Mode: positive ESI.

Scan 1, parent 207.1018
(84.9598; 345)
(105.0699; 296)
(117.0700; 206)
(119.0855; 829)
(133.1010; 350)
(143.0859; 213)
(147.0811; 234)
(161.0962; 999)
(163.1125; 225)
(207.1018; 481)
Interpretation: Ion formula C12H15O3+; adduct and structure open. Retention 2.7 min.
Structure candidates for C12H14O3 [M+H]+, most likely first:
- 4-methyl-2-oxatricyclo[6.3.1.04,12]dodec-7-ene-3,9-dione, CC12CCC=C3C(=O)CCC(OC1=O)C32 (0.08)
- 3a,4,5,6,9,10-hexahydro-1H-benzo[d][1]benzofuran-2,8-dione, O=C1C=C2CCCC3OC(=O)CC23CC1 (0.08)
- CC12CCC(=O)C1C1(C=CC(=O)O1)CC2 (0.06)
- something else (0.78)
Peak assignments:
- 105.0699 = C8H9+ (C4H6O3 lost)
- 117.0700 = C9H9+ (C3H6O3 lost)
- 119.0855 = C9H11+ (C3H4O3 lost)
- 133.1010 = C10H13+ (C2H2O3 lost)
- 143.0859 = C11H11+ (CH2O2 + H2O lost)
- 147.0811 = C10H11O+ (C2H4O2 lost)
- 161.0962 = C11H13O+ (CH2O2 lost)
- 163.1125 = C11H15O+ (CO2 lost)
- 207.1018 = precursor

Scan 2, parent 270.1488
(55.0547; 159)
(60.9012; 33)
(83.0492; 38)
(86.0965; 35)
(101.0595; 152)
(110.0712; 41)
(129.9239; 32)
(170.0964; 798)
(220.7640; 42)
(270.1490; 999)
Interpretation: C17H20NO2+; most likely C17H20NO2 as [M]+. No structure assigned. Retention 2.8 min.
Structure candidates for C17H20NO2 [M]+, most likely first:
- O=C(O)CCCC[n+]1ccc(Cc2ccccc2)cc1 (in silico) (0.09)
- O=C(O)CCCC[n+]1cccc(Cc2ccccc2)c1 (in silico) (0.08)
- something else (0.83)
Peak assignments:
- 55.0547 = C4H7+
- 83.0492 = C5H7O+ (C12H13NO lost)
- 86.0965 = C5H12N+ (C12H8O2 lost)
- 101.0595 = C5H9O2+ (C12H11N lost)
- 170.0964 = C12H12N+ (C5H8O2 lost)
- 270.1490 = precursor

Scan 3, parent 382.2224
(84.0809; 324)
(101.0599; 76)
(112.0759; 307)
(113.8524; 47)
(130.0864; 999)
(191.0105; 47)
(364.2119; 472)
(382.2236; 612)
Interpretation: C20H32NO6+; most likely C20H31NO6 as [M+H]+. No structure assigned. Class: Prenol lipids. Retention 2.9 min.
Peak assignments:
- 84.0809 = C5H10N+
- 101.0599 = C5H9O2+
- 112.0759 = C6H10NO+
- 130.0864 = C6H12NO2+
- 364.2119 = C20H30NO5+ (H2O lost)
- 382.2236 = precursor

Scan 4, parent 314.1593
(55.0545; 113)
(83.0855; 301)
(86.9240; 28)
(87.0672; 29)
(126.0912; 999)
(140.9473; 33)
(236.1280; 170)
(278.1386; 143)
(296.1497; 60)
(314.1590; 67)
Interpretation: Ion formula C15H24NO6+; adduct and structure open. Retention 3.3 min.
Peak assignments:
- 55.0545 = C4H7+
- 83.0855 = C6H11+
- 126.0912 = C7H12NO+ (C8H12O5 lost)
- 236.1280 = C13H18NO3+ (C2H6O3 lost)
- 278.1386 = C15H20NO4+ (2 H2O lost)
- 296.1497 = C15H22NO5+ (H2O lost)
- 314.1590 = precursor

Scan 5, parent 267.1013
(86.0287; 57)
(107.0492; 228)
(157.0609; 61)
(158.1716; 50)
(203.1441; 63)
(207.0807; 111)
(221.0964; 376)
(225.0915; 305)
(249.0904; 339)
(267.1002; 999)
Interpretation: Ion formula C17H15O3+; adduct and structure open. Retention 3.4 min.
Peak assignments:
- 107.0492 = C7H7O+ (C10H8O2 lost)
- 207.0807 = C15H11O+ (C2H4O2 lost)
- 221.0964 = C16H13O+ (CH2O2 lost)
- 225.0915 = C15H13O2+ (C2H2O lost)
- 249.0904 = C17H13O2+ (H2O lost)
- 267.1002 = precursor

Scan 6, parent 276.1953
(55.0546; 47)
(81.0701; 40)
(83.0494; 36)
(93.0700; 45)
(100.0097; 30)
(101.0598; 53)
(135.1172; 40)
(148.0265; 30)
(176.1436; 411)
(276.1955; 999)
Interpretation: Best ion formula, uncertain: C17H26NO2+. Retention 3.6 min.
Peak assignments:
- 55.0546 = C4H7+
- 81.0701 = C6H9+ (C11H17NO2 lost)
- 83.0494 = C5H7O+ (C12H19NO lost)
- 93.0700 = C7H9+ (C10H17NO2 lost)
- 101.0598 = C5H9O2+ (C12H17N lost)
- 135.1172 = C10H15+ (C7H11NO2 lost)
- 176.1436 = C12H18N+ (C5H8O2 lost)
- 276.1955 = precursor

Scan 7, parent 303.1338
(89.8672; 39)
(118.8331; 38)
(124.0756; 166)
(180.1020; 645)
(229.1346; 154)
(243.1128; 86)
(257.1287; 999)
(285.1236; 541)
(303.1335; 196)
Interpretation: C16H19N2O4+; most likely C16H18N2O4 as [M+H]+. No structure assigned. Retention 3.6 min.
Structure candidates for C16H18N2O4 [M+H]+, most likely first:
- C=CC1=C(C)C(=CC2=C(C)C(CCC(=O)O)C(=O)N2)NC1=O (0.17)
- something else (0.83)
Peak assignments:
- 124.0756 = C7H10NO+ (C9H9NO3 lost)
- 180.1020 = C10H14NO2+ (C6H5NO2 lost)
- 243.1128 = C14H15N2O2+ (C2H4O2 lost)
- 257.1287 = C15H17N2O2+ (CH2O2 lost)
- 285.1236 = C16H17N2O3+ (H2O lost)
- 303.1335 = precursor

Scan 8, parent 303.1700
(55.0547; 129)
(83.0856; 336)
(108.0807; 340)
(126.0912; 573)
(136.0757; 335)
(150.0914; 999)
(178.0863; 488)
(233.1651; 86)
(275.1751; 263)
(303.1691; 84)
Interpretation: Ion formula C17H23N2O3+; adduct and structure open. Retention 3.7 min.
Peak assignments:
- 55.0547 = C4H7+
- 83.0856 = C6H11+
- 108.0807 = C7H10N+ (C10H13NO3 lost)
- 126.0912 = C7H12NO+ (C10H11NO2 lost)
- 136.0757 = C8H10NO+ (C9H13NO2 lost)
- 150.0914 = C9H12NO+ (C8H11NO2 lost)
- 178.0863 = C10H12NO2+ (C7H11NO lost)
- 233.1651 = C14H21N2O+ (C3H2O2 lost)
- 275.1751 = C16H23N2O2+ (CO lost)
- 303.1691 = precursor

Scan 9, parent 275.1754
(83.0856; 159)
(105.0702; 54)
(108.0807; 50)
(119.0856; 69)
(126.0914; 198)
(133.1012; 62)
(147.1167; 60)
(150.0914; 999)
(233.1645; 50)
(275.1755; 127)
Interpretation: Best ion formula, uncertain: C16H23N2O2+. Retention 3.7 min.
Peak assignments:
- 83.0856 = C6H11+ (C10H12N2O2 lost)
- 105.0702 = C8H9+ (C8H14N2O2 lost)
- 108.0807 = C7H10N+ (C9H13NO2 lost)
- 119.0856 = C9H11+ (C7H12N2O2 lost)
- 126.0914 = C7H12NO+ (C9H11NO lost)
- 133.1012 = C10H13+ (C6H10N2O2 lost)
- 147.1167 = C11H15+ (C5H8N2O2 lost)
- 150.0914 = C9H12NO+ (C7H11NO lost)
- 233.1645 = C14H21N2O+ (C2H2O lost)
- 275.1755 = precursor

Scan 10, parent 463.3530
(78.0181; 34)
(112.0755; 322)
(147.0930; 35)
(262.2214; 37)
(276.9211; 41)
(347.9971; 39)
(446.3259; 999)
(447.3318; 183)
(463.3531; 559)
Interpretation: Best ion formula, uncertain: C27H47N2O4+. Retention 3.7 min.
Peak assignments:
- 112.0755 = C6H10NO+
- 446.3259 = C27H44NO4+ (NH3 lost)
- 463.3531 = precursor

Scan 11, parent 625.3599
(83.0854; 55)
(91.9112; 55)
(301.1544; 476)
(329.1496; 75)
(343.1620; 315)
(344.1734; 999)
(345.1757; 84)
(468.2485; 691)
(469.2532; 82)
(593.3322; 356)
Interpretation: C34H49N4O7+; most likely C34H48N4O7 as [M+H]+. No structure assigned. Class: Tetrapyrroles and derivatives. Retention 3.9 min.
Peak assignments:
- 83.0854 = C6H11+
- 301.1544 = C17H21N2O3+
- 329.1496 = C18H21N2O4+
- 343.1620 = C14H23N4O6+
- 344.1734 = C19H24N2O4+•
- 468.2485 = C26H34N3O5+ (C8H15NO2 lost)
- 593.3322 = C33H45N4O6+ (CH4O lost)

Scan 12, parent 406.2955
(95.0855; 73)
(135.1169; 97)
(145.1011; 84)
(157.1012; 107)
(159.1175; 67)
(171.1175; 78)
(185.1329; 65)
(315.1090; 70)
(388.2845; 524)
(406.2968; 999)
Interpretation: Ion formula C24H40NO4+; adduct and structure open. Retention 3.9 min.
Structure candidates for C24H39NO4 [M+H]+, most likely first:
- CC(CCC(=O)O)C1CCC2C3CCC4CC(O)CCC4(C)C3CC(=O)NC12C (0.12)
- CC(CCC(=O)O)C1CCC2C3NC(=O)CC4CC(O)CCC4(C)C3CCC12C (0.09)
- CC(CCC(=O)O)C1CCC2C3C(=NO)CC4CC(O)CCC4(C)C3CCC12C (0.09)
- CC(CCC(=O)O)C1CCC2C3C(O)CC4CC(N)CCC4(C)C3CC(=O)C12C (0.09)
- something else (0.61)
Peak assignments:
- 95.0855 = C7H11+
- 135.1169 = C10H15+
- 145.1011 = C11H13+
- 157.1012 = C12H13+
- 159.1175 = C12H15+
- 171.1175 = C13H15+
- 185.1329 = C14H17+
- 388.2845 = C24H38NO3+ (H2O lost)
- 406.2968 = precursor

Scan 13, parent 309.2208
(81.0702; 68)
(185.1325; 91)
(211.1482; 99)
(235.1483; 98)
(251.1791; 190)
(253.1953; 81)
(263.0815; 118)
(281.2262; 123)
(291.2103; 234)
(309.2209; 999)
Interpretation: Ion formula C22H29O+; adduct and structure open. Retention 4.0 min.
Peak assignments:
- 81.0702 = C6H9+
- 185.1325 = C14H17+ (C8H12O lost)
- 211.1482 = C16H19+ (C6H10O lost)
- 235.1483 = C18H19+ (C4H10O lost)
- 251.1791 = C19H23+ (C3H6O lost)
- 253.1953 = C19H25+ (C3H4O lost)
- 281.2262 = C21H29+ (CO lost)
- 291.2103 = C22H27+ (H2O lost)
- 309.2209 = precursor

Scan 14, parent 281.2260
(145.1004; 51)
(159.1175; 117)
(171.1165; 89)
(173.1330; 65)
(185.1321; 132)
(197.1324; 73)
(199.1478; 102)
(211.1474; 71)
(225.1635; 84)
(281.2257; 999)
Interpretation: Ion formula C21H29+; adduct and structure open. Retention 4.0 min.
Peak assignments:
- 145.1004 = C11H13+ (C10H16 lost)
- 159.1175 = C12H15+ (C9H14 lost)
- 171.1165 = C13H15+ (C8H14 lost)
- 173.1330 = C13H17+ (C8H12 lost)
- 185.1321 = C14H17+ (C7H12 lost)
- 197.1324 = C15H17+ (C6H12 lost)
- 199.1478 = C15H19+ (C6H10 lost)
- 211.1474 = C16H19+ (C5H10 lost)
- 225.1635 = C17H21+ (C4H8 lost)
- 281.2257 = precursor

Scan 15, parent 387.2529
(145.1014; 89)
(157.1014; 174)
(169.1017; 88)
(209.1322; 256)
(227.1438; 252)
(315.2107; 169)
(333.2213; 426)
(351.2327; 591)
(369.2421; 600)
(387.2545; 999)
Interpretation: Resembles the [M+H-2H2O]+ spectrum of 3alpha,6beta,7beta,12alpha-Tetrahydroxy-5beta-cholan-24-oic Acid (CC(CCC(=O)O)C1CCC2C3C(O)C(O)C4CC(O)CCC4(C)C3CC(O)C12C, m/z 389.2686); the precursor differs by -H2. That gives C24H35O4+. Treat the relationship as a lead only. Retention 4.0 min.
Peak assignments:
- 145.1014 = C11H13+
- 157.1014 = C12H13+
- 169.1017 = C13H13+
- 209.1322 = C16H17+ (C8H18O4 lost)
- 227.1438 = C16H19O+ (C8H16O3 lost)
- 315.2107 = C24H27+ (H8O4 lost)
- 333.2213 = C24H29O+ (3 H2O lost)
- 351.2327 = C24H31O2+ (2 H2O lost)
- 369.2421 = C24H33O3+ (H2O lost)
- 387.2545 = precursor

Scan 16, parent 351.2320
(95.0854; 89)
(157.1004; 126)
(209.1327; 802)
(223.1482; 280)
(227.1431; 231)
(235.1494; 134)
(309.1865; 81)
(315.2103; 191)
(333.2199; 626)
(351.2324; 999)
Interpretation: Best ion formula, uncertain: C24H31O2+. Retention 4.0 min.
Peak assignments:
- 95.0854 = C7H11+
- 157.1004 = C12H13+ (C12H18O2 lost)
- 209.1327 = C16H17+ (C8H14O2 lost)
- 223.1482 = C17H19+ (C7H12O2 lost)
- 227.1431 = C16H19O+ (C8H12O lost)
- 315.2103 = C24H27+ (2 H2O lost)
- 333.2199 = C24H29O+ (H2O lost)
- 351.2324 = precursor

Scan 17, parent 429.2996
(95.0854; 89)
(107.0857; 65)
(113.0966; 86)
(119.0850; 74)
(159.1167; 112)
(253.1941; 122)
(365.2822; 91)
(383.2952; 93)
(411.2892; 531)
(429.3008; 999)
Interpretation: Ion formula C27H41O4+; adduct and structure open. Retention 4.1 min.
Peak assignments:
- 95.0854 = C7H11+
- 107.0857 = C8H11+
- 113.0966 = C7H13O+
- 119.0850 = C9H11+
- 159.1167 = C12H15+
- 253.1941 = C19H25+ (C8H16O4 lost)
- 365.2822 = C26H37O+ (CH2O2 + H2O lost)
- 383.2952 = C26H39O2+ (CH2O2 lost)
- 411.2892 = C27H39O3+ (H2O lost)
- 429.3008 = precursor

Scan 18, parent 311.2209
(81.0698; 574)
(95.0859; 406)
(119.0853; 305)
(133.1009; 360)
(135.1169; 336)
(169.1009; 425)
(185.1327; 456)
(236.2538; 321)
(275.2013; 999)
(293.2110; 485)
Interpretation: Ion formula C18H31O4+; adduct and structure open. Retention 4.3 min.
Peak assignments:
- 81.0698 = C6H9+
- 95.0859 = C7H11+
- 119.0853 = C9H11+ (C9H20O4 lost)
- 133.1009 = C10H13+ (C8H18O4 lost)
- 135.1169 = C10H15+ (C8H16O4 lost)
- 169.1009 = C13H13+ (C5H18O4 lost)
- 275.2013 = C18H27O2+ (2 H2O lost)
- 293.2110 = C18H29O3+ (H2O lost)

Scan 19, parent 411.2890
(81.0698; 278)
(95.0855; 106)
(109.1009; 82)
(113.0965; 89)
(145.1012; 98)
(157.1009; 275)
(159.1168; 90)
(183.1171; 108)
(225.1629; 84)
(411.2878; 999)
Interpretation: Ion formula C27H39O3+; adduct and structure open. Retention 4.3 min.
Peak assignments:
- 81.0698 = C6H9+
- 95.0855 = C7H11+
- 109.1009 = C8H13+
- 113.0965 = C7H13O+
- 145.1012 = C11H13+
- 157.1009 = C12H13+
- 159.1168 = C12H15+
- 183.1171 = C14H15+
- 225.1629 = C17H21+ (C10H18O3 lost)
- 411.2878 = precursor

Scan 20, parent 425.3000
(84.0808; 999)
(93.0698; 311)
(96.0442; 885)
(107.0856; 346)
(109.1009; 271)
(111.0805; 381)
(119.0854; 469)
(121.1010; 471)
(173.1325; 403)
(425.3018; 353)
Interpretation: C23H41N2O5+ fits the precursor and fragments; [M+H]+ of C23H40N2O5. Structure not assigned. Retention 4.3 min.
Peak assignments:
- 84.0808 = C5H10N+
- 93.0698 = C7H9+
- 96.0442 = C5H6NO+
- 107.0856 = C8H11+
- 109.1009 = C8H13+
- 111.0805 = C7H11O+
- 119.0854 = C9H11+
- 121.1010 = C9H13+
- 173.1325 = C13H17+
- 425.3018 = precursor

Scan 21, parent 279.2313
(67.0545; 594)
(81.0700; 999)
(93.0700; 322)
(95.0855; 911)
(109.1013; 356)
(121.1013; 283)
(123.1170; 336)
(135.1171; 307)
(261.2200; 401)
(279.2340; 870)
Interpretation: C18H30O2, seen as [M+H]+: FA 18:3. Class: fatty acid. Retention 4.4 min.
Peak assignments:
- 67.0545 = C5H7+
- 81.0700 = C6H9+ (C12H22O2 lost)
- 93.0700 = C7H9+ (C11H22O2 lost)
- 95.0855 = C7H11+ (C11H20O2 lost)
- 109.1013 = C8H13+ (C10H18O2 lost)
- 121.1013 = C9H13+ (C9H18O2 lost)
- 123.1170 = C9H15+ (C9H16O2 lost)
- 135.1171 = C10H15+ (C8H16O2 lost)
- 261.2200 = C18H29O+ (H2O lost)
- 279.2340 = precursor

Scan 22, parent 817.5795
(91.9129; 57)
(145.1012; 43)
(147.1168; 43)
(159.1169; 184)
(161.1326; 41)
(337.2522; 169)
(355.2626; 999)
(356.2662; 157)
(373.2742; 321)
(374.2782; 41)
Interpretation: Ion formula C48H81O10+; adduct and structure open. Class: Steroids and steroid derivatives. Retention 4.5 min.
Structure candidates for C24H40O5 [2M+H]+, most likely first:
- cholic acid, CC(CCC(=O)O)C1CCC2C3C(O)CC4CC(O)CCC4(C)C3CC(O)C12C (0.30)
- something else (0.70)
Peak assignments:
- 145.1012 = C11H13+
- 147.1168 = C11H15+
- 159.1169 = C12H15+
- 161.1326 = C12H17+
- 337.2522 = C24H33O+
- 355.2626 = C24H35O2+
- 373.2742 = C24H37O3+

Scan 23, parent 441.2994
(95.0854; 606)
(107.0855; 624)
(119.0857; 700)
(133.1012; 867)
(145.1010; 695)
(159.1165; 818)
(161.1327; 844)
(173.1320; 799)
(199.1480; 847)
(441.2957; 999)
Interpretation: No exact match. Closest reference: Asiatic Acid, CC1CCC2(C(=O)O)CCC3(C)C(=CCC4C5(C)CC(O)C(O)C(C)(CO)C5CCC43C)C2C1C ([M+H-H2O]+ 471.3469), shifted by -30.0470 (-C2H6). Ion formula C28H41O4+. The formula is firmer than the structure. Retention 4.6 min.
Peak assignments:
- 95.0854 = C7H11+
- 107.0855 = C8H11+
- 119.0857 = C9H11+
- 133.1012 = C10H13+
- 145.1010 = C11H13+
- 159.1165 = C12H15+
- 161.1327 = C12H17+
- 173.1320 = C13H17+
- 199.1480 = C15H19+
- 441.2957 = precursor

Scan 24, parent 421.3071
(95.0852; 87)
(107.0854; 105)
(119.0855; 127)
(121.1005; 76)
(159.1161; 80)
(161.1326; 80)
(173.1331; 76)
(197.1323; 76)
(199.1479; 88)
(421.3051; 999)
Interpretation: Ion formula C27H42NaO2+; adduct and structure open. This ion alone may not settle the call. Retention 4.6 min.
Peak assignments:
- 95.0852 = C7H11+
- 107.0854 = C8H11+
- 119.0855 = C9H11+
- 121.1005 = C9H13+
- 159.1161 = C12H15+
- 161.1326 = C12H17+
- 173.1331 = C13H17+
- 197.1323 = C15H17+
- 199.1479 = C15H19+
- 421.3051 = precursor

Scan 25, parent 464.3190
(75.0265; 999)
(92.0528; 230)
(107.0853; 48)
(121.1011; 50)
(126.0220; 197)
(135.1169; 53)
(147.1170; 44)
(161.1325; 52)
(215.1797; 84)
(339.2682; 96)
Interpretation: Best ion formula, uncertain: C27H46NO3S+. Retention 4.7 min.
Structure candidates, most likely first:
- CSCCNC(=O)CCC(C)C1CCC2C3C(O)CC4CC(=O)CCC4(C)C3CCC12C as [M+H]+ (in silico) (0.11)
- CSCCNC(=O)CCC(C)C1CCC2C3C(O)C(O)C4CC(O)CCC4(C)C3CCC12C as [M+H-H2O]+ (0.04)
- something else (0.85)
Peak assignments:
- 75.0265 = C3H7S+
- 92.0528 = C3H10NS+
- 107.0853 = C8H11+
- 121.1011 = C9H13+
- 126.0220 = C2H8NO3S+
- 135.1169 = C10H15+
- 147.1170 = C11H15+
- 161.1325 = C12H17+
- 215.1797 = C16H23+
- 339.2682 = C24H35O+ (C3H11NO2S lost)

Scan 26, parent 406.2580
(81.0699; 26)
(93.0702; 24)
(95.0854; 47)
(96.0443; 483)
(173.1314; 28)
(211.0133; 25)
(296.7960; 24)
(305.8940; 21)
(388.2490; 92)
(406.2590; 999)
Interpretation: Ion formula C23H36NO5+; adduct and structure open. Retention 4.7 min.
Peak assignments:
- 81.0699 = C6H9+
- 93.0702 = C7H9+
- 95.0854 = C7H11+
- 96.0443 = C5H6NO+
- 388.2490 = C23H34NO4+ (H2O lost)
- 406.2590 = precursor

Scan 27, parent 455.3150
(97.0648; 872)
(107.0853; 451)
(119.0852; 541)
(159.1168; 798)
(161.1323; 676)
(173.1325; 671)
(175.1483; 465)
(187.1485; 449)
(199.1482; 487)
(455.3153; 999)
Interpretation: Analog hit: Asiatic Acid | CC1CCC2(C(=O)O)CCC3(C)C(=CCC4C5(C)CC(O)C(O)C(C)(CO)C5CCC43C)C2C1C | [M+H-H2O]+ | delta -16.0313 | -CH4. Ion formula C29H43O4+. The formula is firmer than the structure. Retention 4.8 min.
Peak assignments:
- 107.0853 = C8H11+
- 119.0852 = C9H11+
- 159.1168 = C12H15+
- 161.1323 = C12H17+
- 173.1325 = C13H17+
- 175.1483 = C13H19+
- 187.1485 = C14H19+
- 199.1482 = C15H19+
- 455.3153 = precursor

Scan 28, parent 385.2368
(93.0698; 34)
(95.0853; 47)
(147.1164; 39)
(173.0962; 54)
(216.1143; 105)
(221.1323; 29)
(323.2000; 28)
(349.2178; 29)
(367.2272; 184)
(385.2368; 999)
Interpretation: Ion formula C24H33O4+; adduct and structure open. Retention 4.9 min.
Peak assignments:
- 93.0698 = C7H9+
- 95.0853 = C7H11+
- 147.1164 = C11H15+
- 173.0962 = C12H13O+
- 216.1143 = C14H16O2+•
- 221.1323 = C17H17+ (C7H16O4 lost)
- 323.2000 = C22H27O2+ (C2H6O2 lost)
- 367.2272 = C24H31O3+ (H2O lost)
- 385.2368 = precursor

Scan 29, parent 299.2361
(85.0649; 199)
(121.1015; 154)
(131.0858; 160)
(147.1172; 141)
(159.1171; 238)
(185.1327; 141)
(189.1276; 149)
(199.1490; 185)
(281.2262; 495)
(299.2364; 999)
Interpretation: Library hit: pregnenolone; C21H32O2; [M+H-H2O]+; CC(=O)C1CCC2C3CC=C4CC(O)CCC4(C)C3CCC12C. Class: Steroids and steroid derivatives. Retention 4.9 min.
Peak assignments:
- 85.0649 = C5H9O+
- 121.1015 = C9H13+ (C12H18O lost)
- 131.0858 = C10H11+ (C11H20O lost)
- 147.1172 = C11H15+ (C10H16O lost)
- 159.1171 = C12H15+ (C9H16O lost)
- 185.1327 = C14H17+ (C7H14O lost)
- 189.1276 = C13H17O+ (C8H14 lost)
- 281.2262 = C21H29+ (H2O lost)
- 299.2364 = precursor

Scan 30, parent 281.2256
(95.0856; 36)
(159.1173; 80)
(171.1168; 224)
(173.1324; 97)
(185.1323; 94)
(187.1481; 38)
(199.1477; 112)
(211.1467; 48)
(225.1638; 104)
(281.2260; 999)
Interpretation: Ion formula C21H29+; adduct and structure open. Retention 5.0 min.
Peak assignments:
- 95.0856 = C7H11+ (C14H18 lost)
- 159.1173 = C12H15+ (C9H14 lost)
- 171.1168 = C13H15+ (C8H14 lost)
- 173.1324 = C13H17+ (C8H12 lost)
- 185.1323 = C14H17+ (C7H12 lost)
- 187.1481 = C14H19+ (C7H10 lost)
- 199.1477 = C15H19+ (C6H10 lost)
- 225.1638 = C17H21+ (C4H8 lost)
- 281.2260 = precursor

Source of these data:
Species: Rattus norvegicus
Instrument: Q Exactive
Run details: setting: site MI; method: C18 reverse phase, positive mode, Q Exactive; extract: 50% MeOH; material: cecum
Study: CMI - SEED - Cecum Metabolomics
Keywords: rat, cecum, SEED, CMI
Repository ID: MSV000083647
